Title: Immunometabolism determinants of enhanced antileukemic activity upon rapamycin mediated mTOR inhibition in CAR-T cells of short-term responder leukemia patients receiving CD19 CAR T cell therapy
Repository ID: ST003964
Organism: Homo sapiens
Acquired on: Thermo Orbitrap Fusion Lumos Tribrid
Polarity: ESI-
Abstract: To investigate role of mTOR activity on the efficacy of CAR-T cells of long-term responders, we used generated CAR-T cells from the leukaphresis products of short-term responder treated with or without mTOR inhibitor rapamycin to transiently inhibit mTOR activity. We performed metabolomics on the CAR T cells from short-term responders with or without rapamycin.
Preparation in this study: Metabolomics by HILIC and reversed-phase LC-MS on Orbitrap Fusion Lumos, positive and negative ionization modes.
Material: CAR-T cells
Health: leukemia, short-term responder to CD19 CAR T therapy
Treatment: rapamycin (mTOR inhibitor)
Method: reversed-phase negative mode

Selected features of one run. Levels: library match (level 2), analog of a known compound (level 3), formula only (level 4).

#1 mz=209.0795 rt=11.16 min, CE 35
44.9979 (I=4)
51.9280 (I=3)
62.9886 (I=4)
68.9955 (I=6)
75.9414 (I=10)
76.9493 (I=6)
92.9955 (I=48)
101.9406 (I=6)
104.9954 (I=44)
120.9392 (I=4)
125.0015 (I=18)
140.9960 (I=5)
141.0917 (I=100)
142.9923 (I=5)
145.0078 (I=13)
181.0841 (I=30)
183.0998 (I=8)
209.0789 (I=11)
The ion is C9H14NaO4-. This ion alone may not settle the call.
Peaks:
44.9979 CHO2-
68.9955 CH2NaO2-
92.9955 C3H2NaO2-
104.9954 C4H2NaO2-
141.0917 C8H13O2- loss of CHNaO2
181.0841 C8H14NaO3- loss of CO
209.0789 precursor

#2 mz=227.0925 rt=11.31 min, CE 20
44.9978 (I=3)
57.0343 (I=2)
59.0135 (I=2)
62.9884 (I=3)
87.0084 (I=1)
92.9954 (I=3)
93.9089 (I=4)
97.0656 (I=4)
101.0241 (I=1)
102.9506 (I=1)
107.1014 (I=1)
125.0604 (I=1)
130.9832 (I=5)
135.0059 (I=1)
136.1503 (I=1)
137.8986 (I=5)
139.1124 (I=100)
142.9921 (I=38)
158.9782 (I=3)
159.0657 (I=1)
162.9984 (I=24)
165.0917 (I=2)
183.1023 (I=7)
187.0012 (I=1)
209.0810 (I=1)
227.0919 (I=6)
C11H15O5-; most likely C11H16O5 as [M-H]-. No structure assigned.
Peaks:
139.1124 C9H15O- loss of C2O4
183.1023 C10H15O3- loss of CO2
227.0919 precursor
Candidates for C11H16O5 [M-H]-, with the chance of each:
7% CC1=CC(=O)OC1(O)CCC(C)CC(=O)O
93% something else

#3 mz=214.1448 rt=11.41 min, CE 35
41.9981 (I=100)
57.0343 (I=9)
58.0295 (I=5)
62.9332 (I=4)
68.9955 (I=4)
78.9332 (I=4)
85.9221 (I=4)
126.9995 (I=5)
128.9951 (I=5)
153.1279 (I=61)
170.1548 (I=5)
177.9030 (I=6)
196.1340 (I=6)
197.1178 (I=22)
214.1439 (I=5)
C11H20NO3-; most likely C11H21NO3 as [M-H]-. No structure assigned. Likely class: Fatty Acyls.
Peaks:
41.9981 CNO-
57.0343 C3H5O-
58.0295 C2H4NO-
153.1279 C10H17O- loss of CH3NO2
170.1548 C10H20NO- loss of CO2
196.1340 C11H18NO2- loss of H2O
197.1178 C11H17O3- loss of NH3
214.1439 precursor
Candidates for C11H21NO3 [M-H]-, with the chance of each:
15% 11-amino-11-oxoundecanoic acid, NC(=O)CCCCCCCCCC(=O)O (in silico)
4% N-hydroxy-10-oxoundecanamide, CC(=O)CCCCCCCCC(=O)NO
81% something else

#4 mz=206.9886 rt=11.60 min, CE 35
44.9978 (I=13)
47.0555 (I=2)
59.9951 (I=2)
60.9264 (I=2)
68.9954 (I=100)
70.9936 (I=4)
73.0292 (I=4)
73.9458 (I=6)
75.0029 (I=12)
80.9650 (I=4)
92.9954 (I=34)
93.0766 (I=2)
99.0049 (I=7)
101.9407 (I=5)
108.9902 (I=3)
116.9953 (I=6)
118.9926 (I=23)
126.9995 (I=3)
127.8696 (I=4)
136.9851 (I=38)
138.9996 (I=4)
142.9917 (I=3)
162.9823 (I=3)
The ion is C5HF6O2-.
Peaks:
44.9978 CHO2-
68.9954 CF3-
92.9954 C3F3-
99.0049 C5HF2-
116.9953 C5F3- loss of HF3O2
118.9926 C2F5- loss of C3HFO2
136.9851 C4F3O2- loss of CHF3

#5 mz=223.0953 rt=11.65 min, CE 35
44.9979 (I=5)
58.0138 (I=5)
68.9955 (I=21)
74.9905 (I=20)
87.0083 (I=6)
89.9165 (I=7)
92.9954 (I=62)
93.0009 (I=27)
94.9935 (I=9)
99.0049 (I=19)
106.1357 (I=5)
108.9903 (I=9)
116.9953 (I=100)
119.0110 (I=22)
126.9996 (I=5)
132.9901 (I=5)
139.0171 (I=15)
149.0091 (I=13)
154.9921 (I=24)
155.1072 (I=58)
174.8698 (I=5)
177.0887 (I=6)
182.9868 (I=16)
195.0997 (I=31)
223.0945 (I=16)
The ion is C10H16NaO4-. Likely class: Fatty Acyls. This ion alone may not settle the call.
Peaks:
44.9979 CHO2-
68.9955 CH2NaO2-
87.0083 C3H3O3-
92.9954 C3H2NaO2-
108.9903 C3H2NaO3-
119.0110 C5H4NaO2-
155.1072 C9H15O2- loss of CHNaO2
177.0887 C9H14NaO2- loss of CH2O2
195.0997 C9H16NaO3- loss of CO
223.0945 precursor

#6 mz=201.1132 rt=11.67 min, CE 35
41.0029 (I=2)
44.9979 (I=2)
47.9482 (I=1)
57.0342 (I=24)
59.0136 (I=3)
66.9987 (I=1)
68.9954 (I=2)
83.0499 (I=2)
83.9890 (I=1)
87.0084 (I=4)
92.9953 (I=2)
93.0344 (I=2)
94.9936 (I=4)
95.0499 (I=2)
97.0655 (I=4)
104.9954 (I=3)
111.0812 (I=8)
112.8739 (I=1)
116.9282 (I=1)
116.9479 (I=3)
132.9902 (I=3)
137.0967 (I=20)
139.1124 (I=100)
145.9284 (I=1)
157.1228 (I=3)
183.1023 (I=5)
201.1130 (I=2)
C10H17O4-; most likely C10H18O4 as [M-H]-. No structure assigned. Likely class: Fatty Acyls.
Peaks:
57.0342 C3H5O-
111.0812 C7H11O- loss of C3H6O3
137.0967 C9H13O- loss of CH2O2 + H2O
139.1124 C9H15O- loss of CH2O3
183.1023 C10H15O3- loss of H2O
201.1130 precursor

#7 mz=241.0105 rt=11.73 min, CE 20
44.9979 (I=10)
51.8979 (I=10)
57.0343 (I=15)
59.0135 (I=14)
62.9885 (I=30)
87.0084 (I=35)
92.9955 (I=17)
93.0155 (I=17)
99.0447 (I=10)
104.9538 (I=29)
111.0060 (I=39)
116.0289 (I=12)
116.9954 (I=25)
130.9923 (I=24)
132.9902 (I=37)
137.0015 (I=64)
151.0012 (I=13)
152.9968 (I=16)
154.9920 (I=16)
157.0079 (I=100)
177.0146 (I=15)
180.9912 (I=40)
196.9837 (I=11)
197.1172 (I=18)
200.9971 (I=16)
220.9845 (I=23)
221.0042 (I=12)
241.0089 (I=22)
The ion is C6H4F7O2-.
Peaks:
44.9979 CHO2-
59.0135 C2H3O2-
62.9885 CFO2-
92.9955 C3F3-
93.0155 C3H3F2O-
111.0060 C3H2F3O-
116.9954 C5F3-
137.0015 C5HF4-
154.9920 C5F5- loss of CH4F2O2
157.0079 C5H2F5- loss of CH2F2O2
177.0146 C5H3F6- loss of CHFO2
196.9837 C4F7O- loss of C2H4O
221.0042 C6H3F6O2- loss of HF
241.0089 precursor

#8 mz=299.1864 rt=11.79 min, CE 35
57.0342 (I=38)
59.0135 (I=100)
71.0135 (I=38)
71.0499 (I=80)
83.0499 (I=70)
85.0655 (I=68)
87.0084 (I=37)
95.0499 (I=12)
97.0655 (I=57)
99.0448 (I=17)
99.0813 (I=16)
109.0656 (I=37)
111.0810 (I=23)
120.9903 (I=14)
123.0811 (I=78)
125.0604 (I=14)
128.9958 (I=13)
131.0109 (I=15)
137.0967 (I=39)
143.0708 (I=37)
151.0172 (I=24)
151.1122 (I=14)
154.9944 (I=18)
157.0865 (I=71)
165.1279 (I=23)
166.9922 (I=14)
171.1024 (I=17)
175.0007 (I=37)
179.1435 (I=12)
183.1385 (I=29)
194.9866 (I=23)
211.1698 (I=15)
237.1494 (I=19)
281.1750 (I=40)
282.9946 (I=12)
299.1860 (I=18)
C16H27O5-; most likely C16H28O5 as [M-H]-. No structure assigned.
Peaks:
57.0342 C3H5O-
59.0135 C2H3O2-
71.0135 C3H3O2-
71.0499 C4H7O-
83.0499 C5H7O-
85.0655 C5H9O-
87.0084 C3H3O3-
95.0499 C6H7O-
97.0655 C6H9O-
99.0448 C5H7O2-
99.0813 C6H11O-
109.0656 C7H9O-
111.0810 C7H11O-
123.0811 C8H11O-
125.0604 C7H9O2-
137.0967 C9H13O-
143.0708 C7H11O3-
151.1122 C10H15O-
157.0865 C8H13O3-
165.1279 C11H17O-
171.1024 C9H15O3-
179.1435 C12H19O-
183.1385 C11H19O2-
211.1698 C13H23O2- loss of C3H4O3
237.1494 C14H21O3- loss of C2H6O2
281.1750 C16H25O4- loss of H2O
299.1860 precursor

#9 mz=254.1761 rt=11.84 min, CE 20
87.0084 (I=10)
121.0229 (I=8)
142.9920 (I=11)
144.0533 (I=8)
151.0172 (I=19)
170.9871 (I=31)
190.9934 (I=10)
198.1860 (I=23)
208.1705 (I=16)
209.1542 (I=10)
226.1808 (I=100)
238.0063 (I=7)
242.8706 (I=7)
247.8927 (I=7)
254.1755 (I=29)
The ion is C14H24NO3-.
Peaks:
87.0084 C3H3O3-
198.1860 C12H24NO- loss of C2O2
208.1705 C13H22NO- loss of CH2O2
209.1542 C13H21O2- loss of CH3NO
226.1808 C13H24NO2- loss of CO
254.1755 precursor

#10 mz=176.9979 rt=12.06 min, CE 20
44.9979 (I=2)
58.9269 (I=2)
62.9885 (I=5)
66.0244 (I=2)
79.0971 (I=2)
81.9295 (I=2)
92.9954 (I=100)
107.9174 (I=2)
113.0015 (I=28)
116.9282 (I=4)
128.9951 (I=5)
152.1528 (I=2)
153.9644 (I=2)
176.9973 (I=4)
The ion is C4H2F5O2-.
Peaks:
62.9885 CFO2-
92.9954 C3F3- loss of CH2F2O2
113.0015 C3HF4- loss of CHFO2
176.9973 precursor

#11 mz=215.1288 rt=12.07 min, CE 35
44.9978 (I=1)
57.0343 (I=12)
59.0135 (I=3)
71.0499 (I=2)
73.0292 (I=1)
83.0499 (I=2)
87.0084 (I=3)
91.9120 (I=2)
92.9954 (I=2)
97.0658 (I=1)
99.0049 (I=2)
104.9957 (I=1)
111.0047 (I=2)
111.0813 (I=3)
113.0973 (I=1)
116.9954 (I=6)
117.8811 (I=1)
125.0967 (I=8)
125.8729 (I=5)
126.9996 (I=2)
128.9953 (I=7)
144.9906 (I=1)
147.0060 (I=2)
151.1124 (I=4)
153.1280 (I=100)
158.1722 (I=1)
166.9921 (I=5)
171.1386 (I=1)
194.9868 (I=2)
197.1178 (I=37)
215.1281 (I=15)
C11H20O4, seen as [M-H]-. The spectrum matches Undecanedioic acid, O=C(O)CCCCCCCCCC(=O)O (MSI level 2). Shorthand FA 11:1;O2. A positional isomer or stereoisomer could give the same spectrum.
Peaks:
57.0343 C3H5O-
71.0499 C4H7O-
83.0499 C5H7O-
97.0658 C6H9O-
125.0967 C8H13O- loss of C3H6O3
151.1124 C10H15O- loss of CH2O2 + H2O
153.1280 C10H17O- loss of CH2O3
171.1386 C10H19O2- loss of CO2
197.1178 C11H17O3- loss of H2O
215.1281 precursor

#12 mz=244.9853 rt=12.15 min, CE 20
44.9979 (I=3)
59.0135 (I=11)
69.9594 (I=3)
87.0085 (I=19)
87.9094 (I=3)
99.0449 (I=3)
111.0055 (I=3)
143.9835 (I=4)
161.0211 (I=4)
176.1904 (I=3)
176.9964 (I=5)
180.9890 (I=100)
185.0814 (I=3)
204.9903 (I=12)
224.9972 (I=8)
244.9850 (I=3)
The ion is C5H3F5NaO4-. This ion alone may not settle the call.
Peaks:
59.0135 C2H3O2-
87.0085 C3H3O3-
180.9890 C4H2F4NaO2- loss of CHFO2
244.9850 precursor

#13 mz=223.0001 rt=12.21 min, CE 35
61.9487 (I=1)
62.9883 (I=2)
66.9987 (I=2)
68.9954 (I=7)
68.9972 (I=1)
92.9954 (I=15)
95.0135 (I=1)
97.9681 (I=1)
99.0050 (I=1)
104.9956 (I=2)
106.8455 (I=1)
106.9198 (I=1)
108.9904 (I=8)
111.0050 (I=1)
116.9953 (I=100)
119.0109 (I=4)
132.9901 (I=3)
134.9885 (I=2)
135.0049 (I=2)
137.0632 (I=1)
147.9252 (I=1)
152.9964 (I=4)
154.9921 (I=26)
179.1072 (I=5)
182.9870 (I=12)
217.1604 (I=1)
C6H2F7O-; most likely C6H3F7O as [M-H]-. No structure assigned.
Peaks:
68.9954 CF3-
92.9954 C3F3-
108.9904 C3F3O-
116.9953 C5F3-
154.9921 C5F5- loss of CH2F2O

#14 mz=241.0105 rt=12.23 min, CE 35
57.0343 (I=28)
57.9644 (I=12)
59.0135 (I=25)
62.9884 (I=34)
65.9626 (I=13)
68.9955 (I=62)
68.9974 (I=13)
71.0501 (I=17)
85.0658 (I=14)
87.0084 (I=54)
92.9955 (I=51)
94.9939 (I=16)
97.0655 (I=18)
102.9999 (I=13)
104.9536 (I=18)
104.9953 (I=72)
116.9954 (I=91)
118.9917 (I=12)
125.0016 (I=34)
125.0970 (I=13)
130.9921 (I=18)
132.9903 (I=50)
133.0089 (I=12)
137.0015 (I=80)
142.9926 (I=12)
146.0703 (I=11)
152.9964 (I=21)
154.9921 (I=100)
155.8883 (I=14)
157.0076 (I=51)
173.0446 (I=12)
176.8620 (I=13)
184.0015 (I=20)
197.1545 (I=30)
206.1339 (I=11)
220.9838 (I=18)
The ion is C6H4F7O2-.
Peaks:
59.0135 C2H3O2-
62.9884 CFO2-
68.9955 CF3-
92.9955 C3F3-
102.9999 C4HF2O-
104.9953 C4F3-
116.9954 C5F3-
137.0015 C5HF4-
142.9926 C4F5- loss of C2H4F2O2
152.9964 C5HF4O- loss of CH3F3O
154.9921 C5F5- loss of CH4F2O2
157.0076 C5H2F5- loss of CH2F2O2

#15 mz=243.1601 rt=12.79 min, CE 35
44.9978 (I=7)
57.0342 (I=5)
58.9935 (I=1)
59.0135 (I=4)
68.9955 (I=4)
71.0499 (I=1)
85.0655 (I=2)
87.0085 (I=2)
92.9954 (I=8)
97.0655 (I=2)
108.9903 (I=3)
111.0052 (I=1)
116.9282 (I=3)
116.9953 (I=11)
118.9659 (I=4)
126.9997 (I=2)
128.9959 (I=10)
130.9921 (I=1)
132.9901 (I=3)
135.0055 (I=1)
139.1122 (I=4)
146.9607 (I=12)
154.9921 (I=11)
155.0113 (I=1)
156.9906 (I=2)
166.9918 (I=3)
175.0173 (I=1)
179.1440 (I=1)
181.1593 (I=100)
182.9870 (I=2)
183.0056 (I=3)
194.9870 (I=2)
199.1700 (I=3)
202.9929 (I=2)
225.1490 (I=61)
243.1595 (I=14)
C13H23O4-; most likely C13H24O4 as [M-H]-. No structure assigned. Likely class: Fatty Acyls.
Peaks:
44.9978 CHO2-
57.0342 C3H5O-
59.0135 C2H3O2-
181.1593 C12H21O- loss of CH2O3
225.1490 C13H21O3- loss of H2O
243.1595 precursor
Candidates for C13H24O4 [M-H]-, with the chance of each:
14% Brassylic acid, O=C(O)CCCCCCCCCCCC(=O)O
86% something else

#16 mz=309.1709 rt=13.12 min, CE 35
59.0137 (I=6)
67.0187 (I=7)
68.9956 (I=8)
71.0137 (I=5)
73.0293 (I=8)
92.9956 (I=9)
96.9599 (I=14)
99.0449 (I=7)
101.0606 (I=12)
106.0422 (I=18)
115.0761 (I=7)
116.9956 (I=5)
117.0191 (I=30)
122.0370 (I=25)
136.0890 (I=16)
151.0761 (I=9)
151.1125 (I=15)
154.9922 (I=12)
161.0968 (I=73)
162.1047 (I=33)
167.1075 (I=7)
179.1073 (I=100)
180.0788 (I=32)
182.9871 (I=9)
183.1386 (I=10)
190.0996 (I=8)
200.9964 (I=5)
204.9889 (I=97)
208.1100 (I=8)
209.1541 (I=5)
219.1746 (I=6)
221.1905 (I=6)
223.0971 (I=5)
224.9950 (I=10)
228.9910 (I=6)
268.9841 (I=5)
C17H25O5-; most likely C17H26O5 as [M-H]-. No structure assigned.
Peaks:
59.0137 C2H3O2-
67.0187 C4H3O-
71.0137 C3H3O2-
73.0293 C3H5O2-
99.0449 C5H7O2-
101.0606 C5H9O2-
106.0422 C7H6O-•
115.0761 C6H11O2-
117.0191 C4H5O4-
122.0370 C7H6O2-•
136.0890 C9H12O-•
151.0761 C9H11O2-
151.1125 C10H15O-
161.0968 C11H13O-
162.1047 C11H14O-•
167.1075 C10H15O2-
179.1073 C11H15O2-
180.0788 C10H12O3-•
183.1386 C11H19O2-
209.1541 C13H21O2-
219.1746 C15H23O- loss of C2H2O4
221.1905 C15H25O- loss of C2O4
223.0971 C12H15O4- loss of C5H10O

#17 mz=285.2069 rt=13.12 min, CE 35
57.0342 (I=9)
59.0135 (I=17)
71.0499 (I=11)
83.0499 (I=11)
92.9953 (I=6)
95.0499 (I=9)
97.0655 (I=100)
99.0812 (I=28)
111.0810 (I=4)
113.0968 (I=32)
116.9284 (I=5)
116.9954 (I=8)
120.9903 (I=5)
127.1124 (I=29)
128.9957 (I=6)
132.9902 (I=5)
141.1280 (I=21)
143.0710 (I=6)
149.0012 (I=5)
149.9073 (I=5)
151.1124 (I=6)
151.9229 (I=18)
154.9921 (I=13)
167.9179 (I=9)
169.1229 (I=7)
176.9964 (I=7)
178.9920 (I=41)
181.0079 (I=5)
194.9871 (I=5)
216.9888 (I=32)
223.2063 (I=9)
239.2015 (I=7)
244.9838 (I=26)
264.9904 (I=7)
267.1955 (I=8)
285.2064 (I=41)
The ion is C16H29O4-.
Peaks:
57.0342 C3H5O-
59.0135 C2H3O2-
71.0499 C4H7O-
83.0499 C5H7O-
95.0499 C6H7O-
97.0655 C6H9O-
99.0812 C6H11O-
111.0810 C7H11O-
113.0968 C7H13O-
127.1124 C8H15O-
141.1280 C9H17O-
143.0710 C7H11O3-
151.1124 C10H15O-
169.1229 C10H17O2-
223.2063 C15H27O- loss of CH2O3
239.2015 C15H27O2- loss of CH2O2
267.1955 C16H27O3- loss of H2O
285.2064 precursor

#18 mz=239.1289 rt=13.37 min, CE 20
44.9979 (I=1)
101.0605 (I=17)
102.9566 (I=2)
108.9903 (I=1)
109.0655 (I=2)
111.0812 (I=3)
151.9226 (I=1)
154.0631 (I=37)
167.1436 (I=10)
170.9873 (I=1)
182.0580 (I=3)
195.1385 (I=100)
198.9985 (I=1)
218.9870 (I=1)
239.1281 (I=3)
C13H19O4-; most likely C13H20O4 as [M-H]-. No structure assigned.
Peaks:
101.0605 C5H9O2-
154.0631 C8H10O3-•
167.1436 C11H19O- loss of C2O3
195.1385 C12H19O2- loss of CO2
239.1281 precursor
Candidates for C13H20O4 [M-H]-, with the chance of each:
7% CC(C)CC(=O)C1=C(O)C(CC(C)C)OC1=O
7% CC(C)(C)C(=O)C1(O)OC(=O)C=C1C(C)(C)C (in silico)
86% something else
